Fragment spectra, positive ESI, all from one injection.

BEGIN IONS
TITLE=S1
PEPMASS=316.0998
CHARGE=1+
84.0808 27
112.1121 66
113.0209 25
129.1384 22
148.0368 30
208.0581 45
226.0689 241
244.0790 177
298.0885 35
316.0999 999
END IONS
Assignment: Level 3: C11H19NO8 | [M+Na]+ | N-Acetylmuramic Acid or isomer | OC1OC(CO)C(O)C(OC(C)C(=O)O)C1NC(C)=O. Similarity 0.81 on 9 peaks. Retention 213 s.
Peak formulas, by exact mass: 113.0209: C3H6NaO3+; 148.0368: C6H7NNaO2+; 208.0581: C8H11NNaO4+; 226.0689: C8H13NNaO5+ (loss of C3H6O3); 244.0790: C8H15NNaO6+ (loss of C3H4O2); 298.0885: C11H17NNaO7+ (loss of H2O); 316.0999: precursor

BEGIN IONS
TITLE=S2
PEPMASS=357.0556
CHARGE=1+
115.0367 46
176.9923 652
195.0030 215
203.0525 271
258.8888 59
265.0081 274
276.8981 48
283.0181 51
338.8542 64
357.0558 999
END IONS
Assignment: Likely formula C9H19O11P ([M+Na]+, ion C9H19NaO11P+). Estimated probability 0.99. Retention 235 s.
Possible structures for C9H19O11P [M+Na]+ (probability): Glycerylphosphoinositol, O=P(O)(OCC(O)CO)OC1C(O)C(O)C(O)C(O)C1O: 40%; O=P(O)(OC(CO)CO)OC1C(O)C(O)C(O)C(O)C1O (in silico): 5%; O=P(O)(OCC(O)CO)OC1OC(CO)C(O)C(O)C1O: 4%; other: 51%
Peak formulas, by exact mass: 115.0367: C3H8NaO3+; 176.9923: C3H7NaO5P+; 195.0030: C3H9NaO6P+; 203.0525: C6H12NaO6+; 265.0081: C6H11NaO8P+ (loss of C3H8O3); 283.0181: C6H13NaO9P+ (loss of C3H6O2); 357.0558: precursor

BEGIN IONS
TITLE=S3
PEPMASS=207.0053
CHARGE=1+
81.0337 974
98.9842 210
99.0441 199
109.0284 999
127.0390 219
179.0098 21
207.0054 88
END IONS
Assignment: Composition C6H8O6P+; not identified further. Estimated probability 1.00. Retention 250 s.
Peak formulas, by exact mass: 81.0337: C5H5O+; 98.9842: H4O4P+; 99.0441: C5H7O2+; 109.0284: C6H5O2+ (loss of H3PO4); 127.0390: C6H7O3+ (loss of HPO3); 207.0054: precursor

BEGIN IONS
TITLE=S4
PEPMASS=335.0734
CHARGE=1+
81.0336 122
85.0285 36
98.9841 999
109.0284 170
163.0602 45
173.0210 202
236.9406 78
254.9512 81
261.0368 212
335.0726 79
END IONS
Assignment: Likely formula C9H19O11P ([M+H]+, ion C9H20O11P+). Estimated probability 0.99. Retention 252 s.
Possible structures for C9H19O11P [M+H]+ (probability): Glycerylphosphoinositol, O=P(O)(OCC(O)CO)OC1C(O)C(O)C(O)C(O)C1O: 39%; O=P(O)(OCC(O)CO)OC1OC(CO)C(O)C(O)C1O: 4%; O=P(O)(OC(CO)CO)OC1C(O)C(O)C(O)C(O)C1O (in silico): 3%; other: 54%
Peak formulas, by exact mass: 81.0336: C5H5O+; 98.9841: H4O4P+; 109.0284: C6H5O2+; 163.0602: C6H11O5+; 173.0210: C3H10O6P+; 261.0368: C6H14O9P+ (loss of C3H6O2); 335.0726: precursor

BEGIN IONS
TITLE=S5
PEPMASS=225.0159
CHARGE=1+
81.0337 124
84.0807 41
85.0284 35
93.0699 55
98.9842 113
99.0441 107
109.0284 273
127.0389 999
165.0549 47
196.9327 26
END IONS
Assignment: Composition C6H10O7P+; not identified further. Estimated probability 0.96. Retention 254 s.
Possible structures (probability): O=P1(O)OCC2OC(O)C(O)C(O)C2O1 as [M+H-H2O]+: 6%; O=C1C=CC(C(O)COP(=O)(O)O)O1 as [M+H]+: 4%; O=C1COP(=O)(O)OCC(O)C(O)C1O as [M+H-H2O]+: 4%; other: 86%
Peak formulas, by exact mass: 81.0337: C5H5O+; 98.9842: H4O4P+; 99.0441: C5H7O2+; 109.0284: C6H5O2+; 127.0389: C6H7O3+ (loss of H3PO4)

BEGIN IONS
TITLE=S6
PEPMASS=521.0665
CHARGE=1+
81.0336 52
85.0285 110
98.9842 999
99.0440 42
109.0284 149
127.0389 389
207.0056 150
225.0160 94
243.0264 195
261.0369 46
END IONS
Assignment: Composition C12H27O18P2+; not identified further. Estimated probability 0.99. Retention 255 s.
Possible structures for C6H13O9P [2M+H]+ (probability): Glucose 6-phosphate, O=P(O)(O)OCC1OC(O)C(O)C(O)C1O: 38%; other: 62%
Peak formulas, by exact mass: 81.0336: C5H5O+; 85.0285: C4H5O2+; 98.9842: H4O4P+; 99.0440: C5H7O2+; 109.0284: C6H5O2+; 127.0389: C6H7O3+; 207.0056: C6H8O6P+; 225.0160: C6H10O7P+; 243.0264: C6H12O8P+; 261.0369: C6H14O9P+

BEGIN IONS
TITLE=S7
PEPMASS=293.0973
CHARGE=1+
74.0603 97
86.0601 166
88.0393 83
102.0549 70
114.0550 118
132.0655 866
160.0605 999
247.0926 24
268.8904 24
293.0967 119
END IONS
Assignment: Putatively EDTA (C10H16N2O8, [M+H]+): O=C(O)CN(CCN(CC(=O)O)CC(=O)O)CC(=O)O. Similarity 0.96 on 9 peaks. Retention 257 s.
Peak formulas, by exact mass: 74.0603: C3H8NO+; 86.0601: C4H8NO+; 88.0393: C3H6NO2+; 102.0549: C4H8NO2+; 114.0550: C5H8NO2+; 132.0655: C5H10NO3+; 160.0605: C6H10NO4+ (piece *CCN(CC(=O)O)CC(=O)O); 247.0926: C9H15N2O6+ (loss of CH2O2); 293.0967: precursor

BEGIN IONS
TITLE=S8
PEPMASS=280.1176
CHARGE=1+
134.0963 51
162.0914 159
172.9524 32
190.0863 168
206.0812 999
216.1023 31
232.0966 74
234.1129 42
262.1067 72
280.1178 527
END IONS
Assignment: Composition C14H18NO5+; not identified further. Estimated probability 0.99. Retention 259 s.
Peak formulas, by exact mass: 134.0963: C9H12N+; 162.0914: C10H12NO+; 190.0863: C11H12NO2+ (loss of C3H6O3); 206.0812: C11H12NO3+ (loss of C3H6O2); 232.0966: C13H14NO3+ (loss of CH4O2); 234.1129: C13H16NO3+ (loss of CH2O2); 262.1067: C14H16NO4+ (loss of H2O); 280.1178: precursor

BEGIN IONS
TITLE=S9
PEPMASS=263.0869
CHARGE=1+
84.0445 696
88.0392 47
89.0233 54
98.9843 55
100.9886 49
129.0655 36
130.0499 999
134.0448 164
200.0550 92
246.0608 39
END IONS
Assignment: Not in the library, but it fragments like .gamma.-Glutamyl-L-glutamic Acid (NC(CCC(=O)NC(CCC(=O)O)C(=O)O)C(=O)O) offset by -14.0157 = -CH2. Likely C9H14N2O7, observed as [M+H]+. The scaffold is a hypothesis. Retention 265 s.
Peak formulas, by exact mass: 84.0445: C4H6NO+; 88.0392: C3H6NO2+; 130.0499: C5H8NO3+; 134.0448: C4H8NO4+; 200.0550: C8H10NO5+ (loss of CH5NO2); 246.0608: C9H12NO7+ (loss of NH3)

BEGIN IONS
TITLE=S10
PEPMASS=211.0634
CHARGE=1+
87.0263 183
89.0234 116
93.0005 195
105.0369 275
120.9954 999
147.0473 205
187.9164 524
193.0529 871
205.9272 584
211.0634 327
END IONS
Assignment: Likely formula C7H14O5S ([M+H]+, ion C7H15O5S+). Estimated probability 0.91. Retention 274 s.
Peak formulas, by exact mass: 87.0263: C4H7S+; 89.0234: C3H5O3+; 93.0005: C2H5O2S+; 105.0369: C4H9OS+; 120.9954: C3H5O3S+ (loss of C4H10O2); 147.0473: C6H11O2S+ (loss of CH2O2 + H2O); 193.0529: C7H13O4S+ (loss of H2O); 211.0634: precursor

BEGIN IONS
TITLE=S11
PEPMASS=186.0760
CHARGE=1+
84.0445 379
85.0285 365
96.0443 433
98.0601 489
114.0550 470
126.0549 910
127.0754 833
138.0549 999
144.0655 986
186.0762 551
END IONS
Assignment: Composition C8H12NO4+; not identified further. Estimated probability 1.00. Retention 279 s.
Peak formulas, by exact mass: 84.0445: C4H6NO+; 85.0285: C4H5O2+; 96.0443: C5H6NO+ (loss of C3H6O3); 98.0601: C5H8NO+ (loss of C3H4O3); 114.0550: C5H8NO2+ (loss of C3H4O2); 126.0549: C6H8NO2+ (loss of C2H4O2); 127.0754: C7H11O2+ (loss of CHNO2); 138.0549: C7H8NO2+ (loss of CH4O2); 144.0655: C6H10NO3+ (loss of C2H2O); 186.0762: precursor

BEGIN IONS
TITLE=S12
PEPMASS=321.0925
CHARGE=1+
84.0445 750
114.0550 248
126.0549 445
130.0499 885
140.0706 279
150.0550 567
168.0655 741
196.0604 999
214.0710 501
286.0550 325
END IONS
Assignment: Composition C11H17N2O9+; not identified further. Estimated probability 0.96. Retention 283 s.
Peak formulas, by exact mass: 84.0445: C4H6NO+; 114.0550: C5H8NO2+; 126.0549: C6H8NO2+; 130.0499: C5H8NO3+; 140.0706: C7H10NO2+; 150.0550: C8H8NO2+; 168.0655: C8H10NO3+; 196.0604: C9H10NO4+; 214.0710: C9H12NO5+; 286.0550: C11H12NO8+ (loss of H2O + NH3)

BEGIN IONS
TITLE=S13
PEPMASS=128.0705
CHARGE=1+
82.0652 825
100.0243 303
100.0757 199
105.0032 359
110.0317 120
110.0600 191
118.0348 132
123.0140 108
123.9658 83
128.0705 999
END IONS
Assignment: Composition C6H10NO2+; not identified further. Estimated probability 0.97. Retention 286 s.
Peak formulas, by exact mass: 82.0652: C5H8N+ (loss of CH2O2); 100.0757: C5H10NO+ (loss of CO); 110.0600: C6H8NO+ (loss of H2O); 128.0705: precursor

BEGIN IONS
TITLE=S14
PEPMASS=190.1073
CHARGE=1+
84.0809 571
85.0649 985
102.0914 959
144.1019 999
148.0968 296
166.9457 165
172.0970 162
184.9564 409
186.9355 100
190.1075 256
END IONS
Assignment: Composition C8H16NO4+; not identified further. Estimated probability 1.00. Retention 316 s.
Peak formulas, by exact mass: 84.0809: C5H10N+; 85.0649: C5H9O+; 102.0914: C5H12NO+ (loss of C3H4O3); 144.1019: C7H14NO2+ (loss of CH2O2); 148.0968: C6H14NO3+ (loss of C2H2O); 172.0970: C8H14NO3+ (loss of H2O); 190.1075: precursor

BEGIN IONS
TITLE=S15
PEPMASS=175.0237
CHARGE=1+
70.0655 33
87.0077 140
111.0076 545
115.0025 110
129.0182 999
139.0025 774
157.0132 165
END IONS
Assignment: Composition C6H7O6+; not identified further. Estimated probability 1.00. Retention 326 s.
Peak formulas, by exact mass: 87.0077: C3H3O3+ (loss of C3H4O3); 111.0076: C5H3O3+ (loss of CH2O2 + H2O); 115.0025: C4H3O4+ (loss of C2H4O2); 129.0182: C5H5O4+ (loss of CH2O2); 157.0132: C6H5O5+ (loss of H2O)

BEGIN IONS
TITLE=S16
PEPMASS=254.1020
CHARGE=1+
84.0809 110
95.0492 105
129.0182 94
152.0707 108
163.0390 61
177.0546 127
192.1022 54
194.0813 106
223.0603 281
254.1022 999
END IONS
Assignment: Likely formula C12H15NO5 ([M+H]+, ion C12H16NO5+). Estimated probability 0.93. Retention 338 s.
Peak formulas, by exact mass: 84.0809: C5H10N+; 95.0492: C6H7O+; 129.0182: C5H5O4+; 152.0707: C8H10NO2+; 163.0390: C9H7O3+ (loss of C3H9NO2); 177.0546: C10H9O3+ (loss of C2H7NO2); 192.1022: C11H14NO2+ (loss of CH2O3); 194.0813: C10H12NO3+ (loss of C2H4O2); 223.0603: C11H11O5+ (loss of CH5N); 254.1022: precursor

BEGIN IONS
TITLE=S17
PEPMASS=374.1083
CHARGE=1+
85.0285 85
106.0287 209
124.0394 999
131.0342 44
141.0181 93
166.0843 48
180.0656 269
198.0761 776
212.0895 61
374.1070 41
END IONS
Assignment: Composition C15H20NO10+; not identified further. Estimated probability 1.00. Retention 339 s.
Peak formulas, by exact mass: 85.0285: C4H5O2+; 106.0287: C6H4NO+; 124.0394: C6H6NO2+; 131.0342: C5H7O4+; 141.0181: C6H5O4+; 180.0656: C9H10NO3+; 198.0761: C9H12NO4+; 374.1070: precursor

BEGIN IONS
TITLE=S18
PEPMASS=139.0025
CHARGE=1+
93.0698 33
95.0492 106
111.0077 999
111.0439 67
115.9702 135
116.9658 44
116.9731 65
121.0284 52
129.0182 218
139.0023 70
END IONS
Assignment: Composition C6H3O4+; not identified further. Estimated probability 0.98. Retention 343 s.
Possible structures for C6H6O6 [M+H-2H2O]+ (probability): Aconitic acid, O=C(O)C=C(CC(=O)O)C(=O)O: 30%; other: 70%
Peak formulas, by exact mass: 111.0077: C5H3O3+ (loss of CO); 139.0023: precursor

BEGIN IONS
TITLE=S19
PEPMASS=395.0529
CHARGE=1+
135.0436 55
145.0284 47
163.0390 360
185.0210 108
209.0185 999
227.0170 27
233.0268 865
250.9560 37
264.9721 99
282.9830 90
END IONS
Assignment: Unknown. Retention 351 s.

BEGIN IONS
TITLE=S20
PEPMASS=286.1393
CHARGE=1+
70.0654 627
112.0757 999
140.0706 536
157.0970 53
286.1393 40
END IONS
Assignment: Likely formula C12H19N3O5 ([M+H]+, ion C12H20N3O5+). Estimated probability 1.00. Retention 360 s.
Possible structures for C12H19N3O5 [M+H]+ (probability): CC(=O)N1CCCC1C(=O)NC(CCC(N)=O)C(=O)O (in silico): 15%; other: 85%
Peak formulas, by exact mass: 70.0654: C4H8N+; 112.0757: C6H10NO+; 140.0706: C7H10NO2+; 157.0970: C7H13N2O2+; 286.1393: precursor

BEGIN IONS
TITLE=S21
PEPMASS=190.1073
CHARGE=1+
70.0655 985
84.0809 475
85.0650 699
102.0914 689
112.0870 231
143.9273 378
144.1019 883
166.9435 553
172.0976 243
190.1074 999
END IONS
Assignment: Composition C8H16NO4+; not identified further. Estimated probability 1.00. Retention 361 s.
Peak formulas, by exact mass: 70.0655: C4H8N+; 84.0809: C5H10N+; 85.0650: C5H9O+; 102.0914: C5H12NO+ (loss of C3H4O3); 144.1019: C7H14NO2+ (loss of CH2O2); 172.0976: C8H14NO3+ (loss of H2O); 190.1074: precursor

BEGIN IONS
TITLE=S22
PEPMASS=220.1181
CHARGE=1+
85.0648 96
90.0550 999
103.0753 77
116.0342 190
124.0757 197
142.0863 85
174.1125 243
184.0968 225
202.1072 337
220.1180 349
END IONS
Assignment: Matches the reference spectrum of pantothenic acid. Formula C9H17NO5, ion [M+H]+, structure CC(C)(CO)C(O)C(=O)NCCC(=O)O. Retention 395 s.
Peak formulas, by exact mass: 85.0648: C5H9O+; 90.0550: C3H8NO2+; 103.0753: C5H11O2+ (piece *C(O)C(C)(C)CO); 116.0342: C4H6NO3+ (piece *C(=O)NCCC(=O)O); 124.0757: C7H10NO+ (loss of C2H8O4); 142.0863: C7H12NO2+ (loss of C2H6O3); 174.1125: C8H16NO3+ (loss of CH2O2); 184.0968: C9H14NO3+ (loss of 2 H2O); 202.1072: C9H16NO4+ (loss of H2O); 220.1180: precursor

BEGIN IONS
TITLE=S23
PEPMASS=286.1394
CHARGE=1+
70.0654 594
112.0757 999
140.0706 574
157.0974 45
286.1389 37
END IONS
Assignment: Likely formula C12H19N3O5 ([M+H]+, ion C12H20N3O5+). Estimated probability 1.00. Retention 399 s.
Possible structures for C12H19N3O5 [M+H]+ (probability): CC(=O)N1CCCC1C(=O)NC(CCC(N)=O)C(=O)O (in silico): 15%; other: 85%
Peak formulas, by exact mass: 70.0654: C4H8N+; 112.0757: C6H10NO+; 140.0706: C7H10NO2+; 157.0974: C7H13N2O2+; 286.1389: precursor

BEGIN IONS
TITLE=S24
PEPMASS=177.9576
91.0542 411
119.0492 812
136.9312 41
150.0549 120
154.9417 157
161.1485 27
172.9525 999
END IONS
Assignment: No confident match or formula. Retention 411 s.

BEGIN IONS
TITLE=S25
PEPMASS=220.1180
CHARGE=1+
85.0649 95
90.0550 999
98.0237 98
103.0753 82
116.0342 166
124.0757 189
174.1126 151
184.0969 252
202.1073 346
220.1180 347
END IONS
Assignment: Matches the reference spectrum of pantothenic acid. Formula C9H17NO5, ion [M+H]+, structure OC(=O)CCNC(=O)C(O)C(C)(C)CO. Retention 432 s.
Peak formulas, by exact mass: 85.0649: C5H9O+; 90.0550: C3H8NO2+; 98.0237: C4H4NO2+; 103.0753: C5H11O2+ (piece *C(O)C(C)(C)CO); 116.0342: C4H6NO3+ (piece *C(=O)NCCC(=O)O); 124.0757: C7H10NO+ (loss of C2H8O4); 174.1126: C8H16NO3+ (loss of CH2O2); 184.0969: C9H14NO3+ (loss of 2 H2O); 202.1073: C9H16NO4+ (loss of H2O); 220.1180: precursor

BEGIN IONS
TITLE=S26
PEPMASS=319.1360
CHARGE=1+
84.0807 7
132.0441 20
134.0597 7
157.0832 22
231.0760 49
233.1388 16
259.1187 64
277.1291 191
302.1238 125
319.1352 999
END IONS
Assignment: Unassigned. Retention 433 s.

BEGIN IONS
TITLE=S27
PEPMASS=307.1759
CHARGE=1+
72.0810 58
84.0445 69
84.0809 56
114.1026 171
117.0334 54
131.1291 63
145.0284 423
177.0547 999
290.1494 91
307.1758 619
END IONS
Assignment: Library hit: Feruloyl agmatine; C15H22N4O3; [M+H]+; COc1cc(C=CC(=O)NCCCCN=C(N)N)ccc1O. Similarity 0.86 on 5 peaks. Retention 436 s.
Peak formulas, by exact mass: 72.0810: C4H10N+; 114.1026: C5H12N3+ (piece *CCCCN=C(N)N); 131.1291: C5H15N4+ (piece *NCCCCN=C(N)N); 145.0284: C9H5O2+; 177.0547: C10H9O3+ feruloyl acylium; 307.1758: precursor

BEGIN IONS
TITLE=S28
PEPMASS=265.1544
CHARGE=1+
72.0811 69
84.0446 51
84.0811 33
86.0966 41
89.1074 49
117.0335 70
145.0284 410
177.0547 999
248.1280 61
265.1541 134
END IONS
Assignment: C14H20N2O3, seen as [M+H]+. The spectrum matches Feruloylputrescine, COc1cc(C=CC(=O)NCCCCN)ccc1O (MSI level 2). Stereochemistry is not determined. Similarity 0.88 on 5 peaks. Retention 439 s.
Peak formulas, by exact mass: 72.0811: C4H10N+ (piece *CCCCN); 89.1074: C4H13N2+ (piece *NCCCCN); 117.0335: C8H5O+; 145.0284: C9H5O2+; 177.0547: C10H9O3+ feruloyl acylium; 248.1280: C14H18NO3+ (loss of NH3); 265.1541: precursor

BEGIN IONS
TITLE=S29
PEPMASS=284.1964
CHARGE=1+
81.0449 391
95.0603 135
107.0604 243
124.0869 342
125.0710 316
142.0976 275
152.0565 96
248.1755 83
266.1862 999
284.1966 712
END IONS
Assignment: Composition C14H26N3O3+; not identified further. Estimated probability 1.00. Retention 441 s.
Peak formulas, by exact mass: 81.0449: C4H5N2+; 95.0603: C5H7N2+; 107.0604: C6H7N2+; 124.0869: C6H10N3+; 125.0710: C6H9N2O+; 142.0976: C6H12N3O+; 248.1755: C14H22N3O+ (loss of 2 H2O); 266.1862: C14H24N3O2+ (loss of H2O); 284.1966: precursor

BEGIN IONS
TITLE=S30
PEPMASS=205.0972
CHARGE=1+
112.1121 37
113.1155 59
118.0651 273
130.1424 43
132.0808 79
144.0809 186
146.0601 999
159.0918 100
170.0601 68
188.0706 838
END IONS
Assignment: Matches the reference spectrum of Tryptophan. Formula C11H12N2O2, ion [M+H]+, structure NC(Cc1c[nH]c2ccccc12)C(=O)O. Could also be O=C(O)CNCc1c[nH]c2ccccc12. Retention 448 s.
Peak formulas, by exact mass: 118.0651: C8H8N+ (loss of C3H5NO2); 132.0808: C9H10N+ (loss of C2H3NO2); 144.0809: C10H10N+ (loss of CH3NO2); 146.0601: C9H8NO+ (loss of C2H5NO); 159.0918: C10H11N2+ (loss of CH2O2); 170.0601: C11H8NO+ (loss of H2O + NH3); 188.0706: C11H10NO2+ (loss of NH3)

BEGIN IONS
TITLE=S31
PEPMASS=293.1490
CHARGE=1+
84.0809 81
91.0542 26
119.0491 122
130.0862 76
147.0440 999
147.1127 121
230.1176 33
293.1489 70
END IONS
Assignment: Likely formula C15H20N2O4 ([M+H]+, ion C15H21N2O4+). Estimated probability 1.00. Retention 458 s.
Possible structures for C15H20N2O4 [M+H]+ (probability): NC(CCCCNC(=O)C=Cc1ccc(O)cc1)C(=O)O (in silico): 25%; other: 75%
Peak formulas, by exact mass: 84.0809: C5H10N+; 119.0491: C8H7O+; 130.0862: C6H12NO2+; 147.0440: C9H7O2+; 147.1127: C6H15N2O2+; 293.1489: precursor

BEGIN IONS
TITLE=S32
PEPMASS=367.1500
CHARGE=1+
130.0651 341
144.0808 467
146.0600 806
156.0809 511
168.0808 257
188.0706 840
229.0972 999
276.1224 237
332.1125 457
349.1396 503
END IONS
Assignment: C17H22N2O7, [M+H]+: 1-beta-D-Glucopyranosyl-L-tryptophan or an isomer (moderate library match). NC(Cc1cn(C2OC(CO)C(O)C(O)C2O)c2ccccc12)C(=O)O. Retention 458 s.
Peak formulas, by exact mass: 130.0651: C9H8N+; 144.0808: C10H10N+; 146.0600: C9H8NO+; 156.0809: C11H10N+; 168.0808: C12H10N+; 188.0706: C11H10NO2+; 229.0972: C13H13N2O2+; 276.1224: C15H18NO4+ (loss of C2H5NO3); 332.1125: C17H18NO6+ (loss of H2O + NH3)

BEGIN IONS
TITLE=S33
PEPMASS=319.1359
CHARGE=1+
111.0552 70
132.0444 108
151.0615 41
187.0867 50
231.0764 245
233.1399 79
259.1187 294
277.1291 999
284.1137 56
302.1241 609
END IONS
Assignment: No annotation. Retention 460 s.

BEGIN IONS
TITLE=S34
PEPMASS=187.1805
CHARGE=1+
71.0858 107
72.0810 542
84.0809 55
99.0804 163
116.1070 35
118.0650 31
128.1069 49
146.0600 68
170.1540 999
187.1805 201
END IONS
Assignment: putrescine-C6:0, C10H22N2O, [M+H]+, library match (level 2). SMILES CCCCCC(=O)NCCCCN Regioisomers cannot be ruled out by MS2. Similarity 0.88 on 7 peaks. Retention 461 s.
Peak formulas, by exact mass: 71.0858: C5H11+ (piece *CCCCC); 72.0810: C4H10N+ (piece *CCCCN); 99.0804: C6H11O+ (piece *C(=O)CCCCC); 116.1070: C6H14NO+ (piece *NC(=O)CCCCC); 128.1069: C7H14NO+ (piece *CNC(=O)CCCCC); 170.1540: C10H20NO+ (loss of NH3); 187.1805: precursor

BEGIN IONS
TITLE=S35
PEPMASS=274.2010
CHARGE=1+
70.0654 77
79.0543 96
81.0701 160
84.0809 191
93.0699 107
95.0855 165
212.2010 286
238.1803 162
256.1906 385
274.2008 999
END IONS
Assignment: Likely formula C14H27NO4 ([M+H]+, ion C14H28NO4+). Estimated probability 0.80. Retention 462 s.
Possible structures for C14H27NO4 [M+H]+ (probability): CC1NC(CCCCCC(O)CC(=O)O)CCC1O (in silico): 15%; other: 85%
Peak formulas, by exact mass: 70.0654: C4H8N+; 79.0543: C6H7+; 81.0701: C6H9+; 84.0809: C5H10N+; 93.0699: C7H9+; 95.0855: C7H11+; 212.2010: C13H26NO+ (loss of CH2O3); 238.1803: C14H24NO2+ (loss of 2 H2O); 256.1906: C14H26NO3+ (loss of H2O); 274.2008: precursor

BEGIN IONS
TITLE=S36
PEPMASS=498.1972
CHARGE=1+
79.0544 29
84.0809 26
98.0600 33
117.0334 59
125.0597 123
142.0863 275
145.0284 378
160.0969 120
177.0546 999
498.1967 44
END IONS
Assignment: Composition C23H32NO11+; not identified further. Estimated probability 0.95. Retention 463 s.
Peak formulas, by exact mass: 117.0334: C8H5O+; 125.0597: C7H9O2+; 142.0863: C7H12NO2+; 145.0284: C9H5O2+; 160.0969: C7H14NO3+; 177.0546: C10H9O3+; 498.1967: precursor

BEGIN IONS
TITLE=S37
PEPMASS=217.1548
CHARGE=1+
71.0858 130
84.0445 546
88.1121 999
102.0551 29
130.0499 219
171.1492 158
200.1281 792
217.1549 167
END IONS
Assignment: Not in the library, but it fragments like Theanine (CCNC(=O)CCC(N)C(=O)O) offset by +42.0470 = +C3H6. Ion C10H21N2O3+, neutral C10H20N2O3. The scaffold is a hypothesis. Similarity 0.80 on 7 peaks. Retention 477 s.
Peak formulas, by exact mass: 84.0445: C4H6NO+; 88.1121: C5H14N+; 130.0499: C5H8NO3+ (loss of C5H13N); 171.1492: C9H19N2O+ (loss of CH2O2); 200.1281: C10H18NO3+ (loss of NH3); 217.1549: precursor

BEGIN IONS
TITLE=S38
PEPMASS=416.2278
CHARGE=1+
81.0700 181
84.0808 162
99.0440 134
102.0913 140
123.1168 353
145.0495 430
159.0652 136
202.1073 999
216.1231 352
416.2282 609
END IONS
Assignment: Likely formula C20H33NO8 ([M+H]+, ion C20H34NO8+). Estimated probability 0.93. Retention 477 s.
Peak formulas, by exact mass: 81.0700: C6H9+; 84.0808: C5H10N+; 99.0440: C5H7O2+; 102.0913: C5H12NO+; 123.1168: C9H15+; 145.0495: C6H9O4+; 159.0652: C7H11O4+; 202.1073: C9H16NO4+; 216.1231: C10H18NO4+; 416.2282: precursor

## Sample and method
Source: Solanum lycopersicum
MS platform: Q Exactive
Study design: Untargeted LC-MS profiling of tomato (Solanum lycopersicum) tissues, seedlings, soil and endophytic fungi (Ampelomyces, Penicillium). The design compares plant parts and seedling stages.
Material: Seedling
Extract: methanol-water (1:1)
Time: 24h
Method: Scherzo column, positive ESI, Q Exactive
Study: Tomato Endophyte Positive Mode
Tags: Tomato, Endophyte
